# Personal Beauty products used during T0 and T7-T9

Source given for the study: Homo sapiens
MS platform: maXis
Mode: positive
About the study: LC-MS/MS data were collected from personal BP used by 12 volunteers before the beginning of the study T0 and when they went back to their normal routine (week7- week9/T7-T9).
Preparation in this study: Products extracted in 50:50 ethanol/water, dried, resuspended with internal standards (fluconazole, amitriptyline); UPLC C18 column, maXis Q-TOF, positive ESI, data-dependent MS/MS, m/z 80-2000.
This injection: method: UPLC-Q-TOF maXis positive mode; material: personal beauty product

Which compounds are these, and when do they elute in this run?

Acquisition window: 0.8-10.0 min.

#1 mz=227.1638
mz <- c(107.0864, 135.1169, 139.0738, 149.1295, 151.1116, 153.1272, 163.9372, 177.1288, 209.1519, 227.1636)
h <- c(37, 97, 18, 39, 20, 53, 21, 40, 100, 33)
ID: Ion formula C13H23O3+; adduct and structure open. Confidence 1.00. Retention time: 2.0 min.
Peak formulas, by exact mass: 227.1636 C13H23O3+ precursor; 209.1519 C13H21O2+; 177.1288 C12H17O+; 153.1272 C10H17O+; 151.1116 C10H15O+; 139.0738 C8H11O2+; 135.1169 C10H15+; 107.0864 C8H11+

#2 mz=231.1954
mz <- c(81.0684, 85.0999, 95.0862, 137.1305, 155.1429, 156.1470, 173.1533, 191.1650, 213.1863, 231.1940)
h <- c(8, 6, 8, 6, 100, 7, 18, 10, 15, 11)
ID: C13H27O3+; most likely C13H26O3 as [M+H]+. No structure assigned. Confidence 0.96. Retention time: 6.1 min.
Peak formulas, by exact mass: 231.1940 C13H27O3+ precursor; 213.1863 C13H25O2+; 191.1650 C10H23O3+; 173.1533 C10H21O2+; 155.1429 C10H19O+; 95.0862 C7H11+; 85.0999 C6H13+; 81.0684 C6H9+

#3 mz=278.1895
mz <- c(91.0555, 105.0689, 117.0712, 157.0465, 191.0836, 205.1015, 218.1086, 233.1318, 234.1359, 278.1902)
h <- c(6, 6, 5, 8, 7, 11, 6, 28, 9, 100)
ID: Ion formula C20H24N+; adduct and structure open. Confidence 0.99. Retention time: 4.2 min.
Peak formulas, by exact mass: 278.1902 C20H24N+ precursor; 233.1318 C18H17+; 205.1015 C16H13+; 117.0712 C9H9+; 105.0689 C8H9+; 91.0555 C7H7+

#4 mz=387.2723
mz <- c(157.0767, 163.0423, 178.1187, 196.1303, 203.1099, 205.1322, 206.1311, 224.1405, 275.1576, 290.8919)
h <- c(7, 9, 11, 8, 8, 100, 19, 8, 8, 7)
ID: Ion formula C20H36N4NaO2+; adduct and structure open. Confidence 0.98. Retention time: 3.4 min.
Peak formulas, by exact mass: 196.1303 C9H19NNaO2+; 157.0767 C10H9N2+

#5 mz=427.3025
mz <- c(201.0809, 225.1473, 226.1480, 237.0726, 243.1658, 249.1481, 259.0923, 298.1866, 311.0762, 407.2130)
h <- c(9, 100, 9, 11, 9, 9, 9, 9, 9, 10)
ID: C22H44NaO6+; most likely C11H22O3 as [2M+Na]+. No structure assigned. This ion alone may not settle the call. Confidence 0.92. Retention time: 5.2 min.

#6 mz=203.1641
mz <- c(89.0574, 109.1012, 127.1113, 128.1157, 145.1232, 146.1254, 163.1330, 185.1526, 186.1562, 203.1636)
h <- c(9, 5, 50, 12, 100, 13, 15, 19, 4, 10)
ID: C11H23O3+; most likely C11H22O3 as [M+H]+. No structure assigned. Confidence 0.97. Retention time: 5.2 min.
Peak formulas, by exact mass: 203.1636 C11H23O3+ precursor; 185.1526 C11H21O2+; 163.1330 C8H19O3+; 145.1232 C8H17O2+; 127.1113 C8H15O+; 109.1012 C8H13+
Structure candidates for C11H22O3 [M+H]+, most likely first: 2-Hydroxypropyl octanoate, CCCCCCCC(=O)OCC(C)O (10%); 3-hydroxypropyl octanoate, CCCCCCCC(=O)OCCCO (4%); not listed (86%)

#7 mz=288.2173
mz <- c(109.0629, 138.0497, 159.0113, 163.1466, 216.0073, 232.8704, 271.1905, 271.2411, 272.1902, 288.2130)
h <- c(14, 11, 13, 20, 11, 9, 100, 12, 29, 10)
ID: Ion formula C15H30NO4+; adduct and structure open. Confidence 0.91. Retention time: 1.3 min.
Peak formulas, by exact mass: 271.1905 C15H27O4+; 163.1466 C12H19+
Structure candidates for C15H26O4 [M+NH4]+, most likely first: Ethylene brassylate, O=C1CCCCCCCCCCCC(=O)OCCO1 (39%); not listed (61%)
